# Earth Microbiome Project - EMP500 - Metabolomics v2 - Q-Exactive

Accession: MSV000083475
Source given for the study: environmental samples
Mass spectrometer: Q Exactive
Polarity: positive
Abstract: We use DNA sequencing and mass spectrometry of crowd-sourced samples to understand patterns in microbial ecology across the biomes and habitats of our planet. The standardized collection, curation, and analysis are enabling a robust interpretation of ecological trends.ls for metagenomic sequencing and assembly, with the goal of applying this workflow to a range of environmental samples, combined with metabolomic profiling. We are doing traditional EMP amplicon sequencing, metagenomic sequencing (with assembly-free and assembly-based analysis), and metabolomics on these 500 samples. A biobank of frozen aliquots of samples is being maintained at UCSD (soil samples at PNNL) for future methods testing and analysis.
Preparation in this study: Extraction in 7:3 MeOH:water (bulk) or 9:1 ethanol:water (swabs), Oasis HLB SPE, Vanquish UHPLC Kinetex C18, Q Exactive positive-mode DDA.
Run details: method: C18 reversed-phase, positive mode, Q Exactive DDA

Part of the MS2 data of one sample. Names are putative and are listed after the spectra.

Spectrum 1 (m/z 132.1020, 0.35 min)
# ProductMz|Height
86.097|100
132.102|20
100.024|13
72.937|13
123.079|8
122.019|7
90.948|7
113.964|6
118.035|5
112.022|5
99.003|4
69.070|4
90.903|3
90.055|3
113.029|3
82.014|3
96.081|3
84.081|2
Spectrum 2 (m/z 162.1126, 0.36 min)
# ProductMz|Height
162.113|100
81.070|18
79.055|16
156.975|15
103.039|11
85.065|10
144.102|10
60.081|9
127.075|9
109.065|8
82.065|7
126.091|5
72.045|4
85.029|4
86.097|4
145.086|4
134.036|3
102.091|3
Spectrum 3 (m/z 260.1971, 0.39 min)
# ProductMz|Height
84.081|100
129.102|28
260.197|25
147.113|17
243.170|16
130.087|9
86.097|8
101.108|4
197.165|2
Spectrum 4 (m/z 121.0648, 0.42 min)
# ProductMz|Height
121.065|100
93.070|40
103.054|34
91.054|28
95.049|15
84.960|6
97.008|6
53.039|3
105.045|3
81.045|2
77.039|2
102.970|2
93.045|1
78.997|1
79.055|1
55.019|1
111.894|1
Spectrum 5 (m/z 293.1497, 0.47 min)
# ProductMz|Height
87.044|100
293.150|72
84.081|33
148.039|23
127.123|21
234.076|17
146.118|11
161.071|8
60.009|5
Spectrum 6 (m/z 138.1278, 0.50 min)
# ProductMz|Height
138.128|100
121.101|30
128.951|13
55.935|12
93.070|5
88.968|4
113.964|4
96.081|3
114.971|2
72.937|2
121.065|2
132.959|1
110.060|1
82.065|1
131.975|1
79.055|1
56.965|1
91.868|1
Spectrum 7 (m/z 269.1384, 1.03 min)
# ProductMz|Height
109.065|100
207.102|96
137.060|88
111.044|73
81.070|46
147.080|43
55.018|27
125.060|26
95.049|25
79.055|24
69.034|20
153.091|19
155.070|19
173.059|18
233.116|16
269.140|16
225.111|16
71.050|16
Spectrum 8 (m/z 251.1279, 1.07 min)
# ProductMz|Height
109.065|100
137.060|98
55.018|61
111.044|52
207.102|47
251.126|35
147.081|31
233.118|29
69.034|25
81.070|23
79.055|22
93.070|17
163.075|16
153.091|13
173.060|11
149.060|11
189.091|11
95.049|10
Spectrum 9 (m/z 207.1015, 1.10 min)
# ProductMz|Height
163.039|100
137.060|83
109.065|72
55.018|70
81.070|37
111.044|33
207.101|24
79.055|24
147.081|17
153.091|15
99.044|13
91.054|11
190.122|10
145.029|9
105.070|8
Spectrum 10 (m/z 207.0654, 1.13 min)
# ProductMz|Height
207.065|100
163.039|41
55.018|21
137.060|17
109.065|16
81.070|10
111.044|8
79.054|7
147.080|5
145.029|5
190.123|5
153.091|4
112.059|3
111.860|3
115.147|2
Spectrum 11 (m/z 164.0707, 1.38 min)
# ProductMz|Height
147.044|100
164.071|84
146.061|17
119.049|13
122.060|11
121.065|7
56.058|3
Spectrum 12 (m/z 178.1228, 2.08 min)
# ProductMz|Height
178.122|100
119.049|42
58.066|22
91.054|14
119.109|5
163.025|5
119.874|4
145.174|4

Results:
1 (132.1020): Ion formula C6H14NO2+; adduct and structure open. May be an in-source fragment.
Fragment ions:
132.102 = C6H14NO2+ precursor
86.097 = C5H12N+ loss of CH2O2
2 (162.1126): Ion formula C7H16NO3+; adduct and structure open.
Fragment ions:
162.113 = C7H16NO3+ precursor
145.086 = C7H13O3+ loss of NH3
144.102 = C7H14NO2+ loss of H2O
127.075 = C7H11O2+ loss of H2O + NH3
126.091 = C7H12NO+ loss of 2 H2O
109.065 = C7H9O+ loss of 2 H2O + NH3
103.039 = C4H7O3+ loss of C3H9N
102.091 = C5H12NO+ loss of C2H4O2
86.097 = C5H12N+ loss of C2H4O3
85.065 = C5H9O+ loss of C2H7NO2
85.029 = C4H5O2+ loss of C3H11NO
82.065 = C5H8N+ loss of C2H8O3
81.070 = C6H9+ loss of CH7NO3
79.055 = C6H7+ loss of CH9NO3
72.045 = C3H6NO+ loss of C4H10O2
60.081 = C3H10N+
3 (260.1971): Neutral formula C12H25N3O3 ([M+H]+); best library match H-Lys-Leu-OH, SMILES C(CCN)CC(N)C(=O)NC(CC(C)C)C(=O)O. Alternative with the same formula: Lysyl-Isoleucine (CCC(C)C(NC(=O)C(N)CCCCN)C(=O)O).
Fragment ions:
260.197 = C12H26N3O3+ precursor
243.170 = C12H23N2O3+ loss of NH3
197.165 = C11H21N2O+ loss of CH5NO2
147.113 = C6H15N2O2+
130.087 = C6H12NO2+
129.102 = C6H13N2O+
101.108 = C5H13N2+
86.097 = C5H12N+
84.081 = C5H10N+
4 (121.0648): Ion formula C8H9O+; adduct and structure open.
Fragment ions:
121.065 = C8H9O+ precursor
103.054 = C8H7+ loss of H2O
95.049 = C6H7O+ loss of C2H2
93.070 = C7H9+ loss of CO
91.054 = C7H7+ loss of CH2O
77.039 = C6H5+ loss of C2H4O
53.039 = C4H5+ loss of C4H4O
5 (293.1497): Ion C15H21N2O4+, likely [M]+ of C15H21N2O4; structure open.
Fragment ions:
293.150 = C15H21N2O4+ precursor
234.076 = C12H12NO4+ loss of C3H9N
161.071 = C9H9N2O+
148.039 = C8H6NO2+
146.118 = C7H16NO2+
127.123 = C7H15N2+
87.044 = C4H7O2+
84.081 = C5H10N+
Ranked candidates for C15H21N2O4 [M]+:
C[N+](C)(C)CCOC(=O)CC1(O)C(=O)Nc2ccccc21 (in silico): 23%
not listed: 77%
6 (138.1278): Ion formula C9H16N+; adduct and structure open.
Fragment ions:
138.128 = C9H16N+ precursor
96.081 = C6H10N+ loss of C3H6
93.070 = C7H9+ loss of C2H7N
82.065 = C5H8N+ loss of C4H8
79.055 = C6H7+ loss of C3H9N
7 (269.1384): Ion formula C14H21O5+; adduct and structure open.
Fragment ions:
269.140 = C14H21O5+ precursor
225.111 = C12H17O4+ loss of C2H4O
207.102 = C12H15O3+ loss of C2H6O2
173.059 = C11H9O2+ loss of C3H12O3
155.070 = C8H11O3+
153.091 = C9H13O2+
147.080 = C10H11O+
137.060 = C8H9O2+
125.060 = C7H9O2+
111.044 = C6H7O2+
109.065 = C7H9O+
95.049 = C6H7O+
81.070 = C6H9+
79.055 = C6H7+
71.050 = C4H7O+
69.034 = C4H5O+
55.018 = C3H3O+
8 (251.1279): Ion formula C14H19O4+; adduct and structure open.
Fragment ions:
251.126 = C14H19O4+ precursor
233.118 = C14H17O3+ loss of H2O
207.102 = C12H15O3+ loss of C2H4O
189.091 = C12H13O2+ loss of C2H6O2
173.060 = C11H9O2+ loss of C3H10O2
163.075 = C10H11O2+ loss of C4H8O2
153.091 = C9H13O2+ loss of C5H6O2
149.060 = C9H9O2+
147.081 = C10H11O+
137.060 = C8H9O2+
111.044 = C6H7O2+
109.065 = C7H9O+
95.049 = C6H7O+
93.070 = C7H9+
81.070 = C6H9+
79.055 = C6H7+
69.034 = C4H5O+
55.018 = C3H3O+
9 (207.1015): Ion formula C12H15O3+; adduct and structure open.
Fragment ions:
207.101 = C12H15O3+ precursor
163.039 = C9H7O3+ loss of C3H8
153.091 = C9H13O2+ loss of C3H2O
147.081 = C10H11O+ loss of C2H4O2
145.029 = C9H5O2+ loss of C3H10O
137.060 = C8H9O2+ loss of C4H6O
111.044 = C6H7O2+ loss of C6H8O
109.065 = C7H9O+ loss of C5H6O2
105.070 = C8H9+
99.044 = C5H7O2+
91.054 = C7H7+
81.070 = C6H9+
79.055 = C6H7+
55.018 = C3H3O+
10 (207.0654): Ion formula C11H11O4+; adduct and structure open.
Fragment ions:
207.065 = C11H11O4+ precursor
163.039 = C9H7O3+ loss of C2H4O
145.029 = C9H5O2+ loss of C2H6O2
137.060 = C8H9O2+ loss of C3H2O2
111.044 = C6H7O2+ loss of C5H4O2
109.065 = C7H9O+ loss of C4H2O3
79.054 = C6H7+
55.018 = C3H3O+
11 (164.0707): Ion C9H10NO2+, likely [M+H]+ of C9H9NO2; structure open.
Fragment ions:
164.071 = C9H10NO2+ precursor
147.044 = C9H7O2+ loss of NH3
146.061 = C9H8NO+ loss of H2O
122.060 = C7H8NO+ loss of C2H2O
121.065 = C8H9O+ loss of HNCO
119.049 = C8H7O+ loss of CH3NO
12 (178.1228): Ion formula C11H16NO+; adduct and structure open.
Fragment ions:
178.122 = C11H16NO+ precursor
119.049 = C8H7O+ loss of C3H9N
91.054 = C7H7+ loss of C4H9NO
58.066 = C3H8N+
Ranked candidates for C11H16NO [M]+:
(3-formylphenyl)methyl-trimethylazanium, C[N+](C)(C)Cc1cccc(C=O)c1: 34%
(2-formylphenyl)methyl-trimethylazanium, C[N+](C)(C)Cc1ccccc1C=O: 27%
trimethyl(phenacyl)azanium, C[N+](C)(C)CC(=O)c1ccccc1: 16%
(4-formylphenyl)methyl-trimethylazanium, C[N+](C)(C)Cc1ccc(C=O)cc1: 4%
not listed: 19%
